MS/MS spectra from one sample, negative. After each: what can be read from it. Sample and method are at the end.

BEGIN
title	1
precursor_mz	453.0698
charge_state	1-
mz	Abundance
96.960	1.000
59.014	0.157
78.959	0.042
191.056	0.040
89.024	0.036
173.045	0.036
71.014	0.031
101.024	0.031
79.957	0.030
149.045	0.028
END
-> C16H21O13S-; most likely C16H22O13S as [M-H]-. No structure assigned. CE 27.5.
Chance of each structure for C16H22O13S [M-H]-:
  O=C(O)C1=COC(OC2OC(CO)C(O)C(O)C2O)C2C(COS(=O)(=O)O)=CCC12 (in silico): 0.12
  C=CC1C(OC2OC(CO)C(O)C(O)C2O)OC=C2C(=O)OCCC21OS(=O)(=O)O (in silico): 0.03
  something else: 0.85

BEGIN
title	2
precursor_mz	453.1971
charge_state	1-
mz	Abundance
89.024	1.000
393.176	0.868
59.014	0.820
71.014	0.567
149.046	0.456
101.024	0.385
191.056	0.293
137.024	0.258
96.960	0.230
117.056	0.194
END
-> Fragment formulas: 393.176 C17H29O10-, 89.024 C3H5O3-, 71.014 C3H3O2-, 59.014 C2H3O2-. Composition C19H33O12-; not identified further. Likely class: Fatty Acyls. CE 27.5.

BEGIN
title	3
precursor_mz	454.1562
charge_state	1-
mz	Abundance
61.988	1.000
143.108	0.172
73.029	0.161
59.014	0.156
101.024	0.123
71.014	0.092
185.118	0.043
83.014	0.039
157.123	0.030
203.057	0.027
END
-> Fragments: 143.108 C8H15O2-, 73.029 C3H5O2-, 59.014 C2H3O2-. Precursor ion composition C17H28NO13-; no structure assigned. CE 27.5.

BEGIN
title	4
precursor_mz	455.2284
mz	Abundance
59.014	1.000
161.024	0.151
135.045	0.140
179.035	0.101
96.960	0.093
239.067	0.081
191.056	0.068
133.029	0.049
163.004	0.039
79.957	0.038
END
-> Not annotated. CE 27.5.

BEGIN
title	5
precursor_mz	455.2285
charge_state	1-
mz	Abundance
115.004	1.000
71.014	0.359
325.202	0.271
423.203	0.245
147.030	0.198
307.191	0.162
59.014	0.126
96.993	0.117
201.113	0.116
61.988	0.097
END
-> Tentative composition C23H35O9-. CE 27.5.

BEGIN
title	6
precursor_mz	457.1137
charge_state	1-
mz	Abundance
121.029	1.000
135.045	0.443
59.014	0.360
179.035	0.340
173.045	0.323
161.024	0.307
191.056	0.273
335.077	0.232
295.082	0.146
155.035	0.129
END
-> Peaks explained: 179.035 C9H7O4-, 135.045 C8H7O2-, 121.029 C7H5O2-, 59.014 C2H3O2-. C23H21O10-; most likely C23H22O10 as [M-H]-. No structure assigned. Likely class: Organooxygen compounds. CE 27.5.
Chance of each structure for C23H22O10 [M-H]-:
  O=C(C=Cc1ccc(O)c(O)c1)OC1CC(O)(C(=O)O)CC(O)C1OC(=O)c1ccccc1: 0.30
  O=C(C=Cc1ccc(O)c(O)c1)OC1C(O)CC(O)(C(=O)O)CC1OC(=O)c1ccccc1 (in silico): 0.09
  something else: 0.61

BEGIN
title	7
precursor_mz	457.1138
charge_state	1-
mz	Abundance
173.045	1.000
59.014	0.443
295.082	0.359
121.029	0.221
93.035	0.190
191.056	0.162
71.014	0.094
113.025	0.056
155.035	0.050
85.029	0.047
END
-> Assigned ions: 173.045 C7H9O5-, 59.014 C2H3O2-. C23H21O10-; most likely C23H22O10 as [M-H]-. No structure assigned. Likely class: Organooxygen compounds. CE 27.5.
Chance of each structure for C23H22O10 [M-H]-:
  O=C(C=Cc1ccc(O)c(O)c1)OC1CC(O)(C(=O)O)CC(O)C1OC(=O)c1ccccc1: 0.43
  O=C(C=Cc1ccc(O)c(O)c1)OC1C(O)CC(O)(C(=O)O)CC1OC(=O)c1ccccc1 (in silico): 0.03
  something else: 0.54

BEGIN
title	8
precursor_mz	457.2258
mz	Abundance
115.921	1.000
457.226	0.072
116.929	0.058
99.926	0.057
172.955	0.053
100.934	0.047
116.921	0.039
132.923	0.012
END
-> Not annotated. CE 27.5.

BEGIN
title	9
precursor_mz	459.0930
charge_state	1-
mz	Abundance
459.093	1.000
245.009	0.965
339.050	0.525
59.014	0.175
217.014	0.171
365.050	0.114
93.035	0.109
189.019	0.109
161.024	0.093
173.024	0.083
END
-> Peaks explained: 161.024 C9H5O3-, 93.035 C6H5O-, 59.014 C2H3O2-. C22H19O11-; most likely C22H20O11 as [M-H]-. No structure assigned. CE 27.5.

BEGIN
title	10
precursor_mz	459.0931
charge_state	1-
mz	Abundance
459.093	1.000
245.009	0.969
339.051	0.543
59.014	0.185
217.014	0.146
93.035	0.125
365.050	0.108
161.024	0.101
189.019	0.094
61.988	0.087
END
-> Assigned ions: 161.024 C9H5O3-, 93.035 C6H5O-, 59.014 C2H3O2-. C22H19O11-; most likely C22H20O11 as [M-H]-. No structure assigned. CE 27.5.

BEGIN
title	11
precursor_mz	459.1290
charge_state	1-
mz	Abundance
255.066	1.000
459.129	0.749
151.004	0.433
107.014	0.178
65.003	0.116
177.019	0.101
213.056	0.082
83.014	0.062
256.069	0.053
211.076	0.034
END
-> Fragment formulas: 255.066 C15H11O4-, 177.019 C9H5O4-, 65.003 C4HO-. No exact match. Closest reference: Pinocembrin-7-O-beta-D-glucopyranoside, O=C1CC(c2ccccc2)Oc2cc(OC3OC(CO)C(O)C(O)C3O)cc(O)c21 ([M-H]- 417.1191), shifted by +42.0106 (+C2H2O). That gives C23H24O10 ([M-H]-). The formula is firmer than the structure. CE 27.5.

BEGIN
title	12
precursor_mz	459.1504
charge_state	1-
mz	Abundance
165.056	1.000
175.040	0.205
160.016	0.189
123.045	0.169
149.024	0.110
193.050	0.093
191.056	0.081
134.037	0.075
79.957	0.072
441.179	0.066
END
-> Main product ions: 175.040 C10H7O3-, 165.056 C9H9O3-, 123.045 C7H7O2-. C20H27O12-; most likely C20H28O12 as [M-H]-. No structure assigned. Likely class: Organooxygen compounds. CE 27.5.

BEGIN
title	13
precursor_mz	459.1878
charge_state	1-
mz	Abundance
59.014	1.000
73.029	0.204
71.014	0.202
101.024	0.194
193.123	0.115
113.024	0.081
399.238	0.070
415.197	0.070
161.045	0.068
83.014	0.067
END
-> C21H31O11-; most likely C21H32O11 as [M-H]-. No structure assigned. CE 27.5.

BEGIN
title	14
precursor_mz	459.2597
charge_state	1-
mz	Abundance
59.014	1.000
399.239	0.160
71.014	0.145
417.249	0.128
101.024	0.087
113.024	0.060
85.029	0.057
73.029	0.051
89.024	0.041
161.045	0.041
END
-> Peaks explained: 417.249 C21H37O8-, 399.239 C21H35O7-, 71.014 C3H3O2-, 59.014 C2H3O2-. Composition C23H39O9-; not identified further. CE 27.5.

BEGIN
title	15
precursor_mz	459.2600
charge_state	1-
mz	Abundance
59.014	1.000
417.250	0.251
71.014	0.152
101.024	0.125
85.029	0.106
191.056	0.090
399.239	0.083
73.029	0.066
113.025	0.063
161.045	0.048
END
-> Fragments: 417.250 C21H37O8-, 101.024 C4H5O3-, 71.014 C3H3O2-, 59.014 C2H3O2-. Composition C23H39O9-; not identified further. CE 27.5.

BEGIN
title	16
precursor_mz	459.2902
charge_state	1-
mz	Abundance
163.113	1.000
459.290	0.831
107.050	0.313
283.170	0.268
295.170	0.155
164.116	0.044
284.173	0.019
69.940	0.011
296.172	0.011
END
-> C31H39O3-; most likely C31H40O3 as [M-H]-. No structure assigned. Likely class: Benzene and substituted derivatives. CE 27.5.
Chance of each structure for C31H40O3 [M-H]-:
  Cc1cc(Cc2cc(C)cc(C(C)(C)C)c2O)c(O)c(Cc2cc(C)cc(C(C)(C)C)c2O)c1: 0.48
  CCCCc1cc(C)cc(Cc2cc(C)cc(Cc3cc(C)cc(CCCC)c3O)c2O)c1O: 0.05
  something else: 0.47

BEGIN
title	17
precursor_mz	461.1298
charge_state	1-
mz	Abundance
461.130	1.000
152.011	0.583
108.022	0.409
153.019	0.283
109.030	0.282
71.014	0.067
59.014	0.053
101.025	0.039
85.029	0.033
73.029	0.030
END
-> Fragment formulas: 153.019 C7H5O4-, 109.030 C6H5O2-, 101.025 C4H5O3-, 85.029 C4H5O2-, 71.014 C3H3O2-, 59.014 C2H3O2-. Composition C19H25O13-; not identified further. CE 27.5.

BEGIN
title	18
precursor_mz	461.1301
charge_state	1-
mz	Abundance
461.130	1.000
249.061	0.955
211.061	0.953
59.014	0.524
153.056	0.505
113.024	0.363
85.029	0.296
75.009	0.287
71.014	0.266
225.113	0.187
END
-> Fragments: 249.061 C9H13O8-, 211.061 C10H11O5-. Composition C19H25O13-; not identified further. CE 27.5.

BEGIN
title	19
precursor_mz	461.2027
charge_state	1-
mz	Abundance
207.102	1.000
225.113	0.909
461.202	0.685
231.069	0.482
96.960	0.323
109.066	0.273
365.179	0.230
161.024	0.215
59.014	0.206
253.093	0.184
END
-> Fragment formulas: 253.093 C9H17O8-, 225.113 C12H17O4-, 207.102 C12H15O3-, 161.024 C9H5O3-, 109.066 C7H9O-, 59.014 C2H3O2-. Composition C21H33O11-; not identified further. CE 27.5.

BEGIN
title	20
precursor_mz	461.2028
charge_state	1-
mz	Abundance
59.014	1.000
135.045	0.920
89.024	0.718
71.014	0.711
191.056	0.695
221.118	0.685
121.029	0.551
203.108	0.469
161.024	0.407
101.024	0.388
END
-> Main product ions: 135.045 C8H7O2-, 89.024 C3H5O3-, 59.014 C2H3O2-. Composition C21H33O11-; not identified further. CE 27.5.

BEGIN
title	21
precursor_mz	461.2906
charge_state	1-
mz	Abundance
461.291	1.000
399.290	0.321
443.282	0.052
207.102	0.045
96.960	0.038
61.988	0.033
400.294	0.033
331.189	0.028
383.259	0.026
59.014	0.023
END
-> Fragments: 443.282 C27H39O5-, 399.290 C26H39O3-, 383.259 C25H35O3-, 207.102 C12H15O3-. Composition C27H41O6-; not identified further. CE 27.5.

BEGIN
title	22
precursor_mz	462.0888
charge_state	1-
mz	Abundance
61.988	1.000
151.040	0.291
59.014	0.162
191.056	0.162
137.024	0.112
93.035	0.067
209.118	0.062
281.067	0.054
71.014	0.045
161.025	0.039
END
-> Assigned ions: 191.056 C7H11O6-, 151.040 C8H7O3-, 59.014 C2H3O2-. Precursor ion composition C17H20NO14-; no structure assigned. CE 27.5.

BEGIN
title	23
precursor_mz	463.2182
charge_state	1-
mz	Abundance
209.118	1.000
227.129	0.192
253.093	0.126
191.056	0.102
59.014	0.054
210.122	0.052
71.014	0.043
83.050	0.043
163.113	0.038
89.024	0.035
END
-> Fragments: 227.129 C12H19O4-, 209.118 C12H17O3-. C21H35O11-; most likely C21H36O11 as [M-H]-. No structure assigned. CE 27.5.

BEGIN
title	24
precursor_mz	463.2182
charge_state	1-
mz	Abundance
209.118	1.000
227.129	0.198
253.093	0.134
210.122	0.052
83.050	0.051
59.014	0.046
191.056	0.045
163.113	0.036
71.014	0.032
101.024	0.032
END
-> Assigned ions: 253.093 C9H17O8-, 227.129 C12H19O4-, 209.118 C12H17O3-. C21H35O11-; most likely C21H36O11 as [M-H]-. No structure assigned. CE 27.5.

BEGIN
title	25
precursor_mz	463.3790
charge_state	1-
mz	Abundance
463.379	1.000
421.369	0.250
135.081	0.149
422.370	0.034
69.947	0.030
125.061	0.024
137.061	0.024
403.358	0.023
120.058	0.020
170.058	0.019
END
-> Composition C29H51O4-; not identified further. CE 27.5.

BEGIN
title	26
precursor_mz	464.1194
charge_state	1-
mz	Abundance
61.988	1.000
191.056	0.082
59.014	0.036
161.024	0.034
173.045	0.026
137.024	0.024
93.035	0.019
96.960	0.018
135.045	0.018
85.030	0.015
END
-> The ion is best explained as C21H22NO11-. CE 27.5.

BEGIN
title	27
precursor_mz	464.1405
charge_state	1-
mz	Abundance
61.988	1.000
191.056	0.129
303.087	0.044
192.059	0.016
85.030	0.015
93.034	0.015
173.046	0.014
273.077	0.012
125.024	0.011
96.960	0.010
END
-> Main product ions: 303.087 C16H15O6-, 191.056 C7H11O6-. The ion is best explained as C18H26NO13-. CE 27.5.

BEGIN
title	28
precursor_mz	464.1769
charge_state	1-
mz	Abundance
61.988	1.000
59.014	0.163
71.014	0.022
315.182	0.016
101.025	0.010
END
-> Level 4: C19H30NO12-. CE 27.5.

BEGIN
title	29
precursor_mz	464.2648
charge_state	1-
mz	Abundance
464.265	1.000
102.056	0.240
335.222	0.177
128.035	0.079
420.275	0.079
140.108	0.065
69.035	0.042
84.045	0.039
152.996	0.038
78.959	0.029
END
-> Main product ions: 335.222 C20H31O4-, 128.035 C5H6NO3-, 102.056 C4H8NO2-. Composition C25H38NO7-; not identified further. CE 27.5.

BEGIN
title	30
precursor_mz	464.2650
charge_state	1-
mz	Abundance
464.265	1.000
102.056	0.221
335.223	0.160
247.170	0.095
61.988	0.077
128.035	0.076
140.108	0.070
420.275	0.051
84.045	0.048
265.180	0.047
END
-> Peaks explained: 335.223 C20H31O4-, 247.170 C16H23O2-, 128.035 C5H6NO3-, 102.056 C4H8NO2-. Composition C25H38NO7-; not identified further. CE 27.5.

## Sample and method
Study organism: Coffea arabica
Acquired on: Q Exactive
Dataset: Reference metabolome of Coffea arabica, several tissues, redundant spectra removed
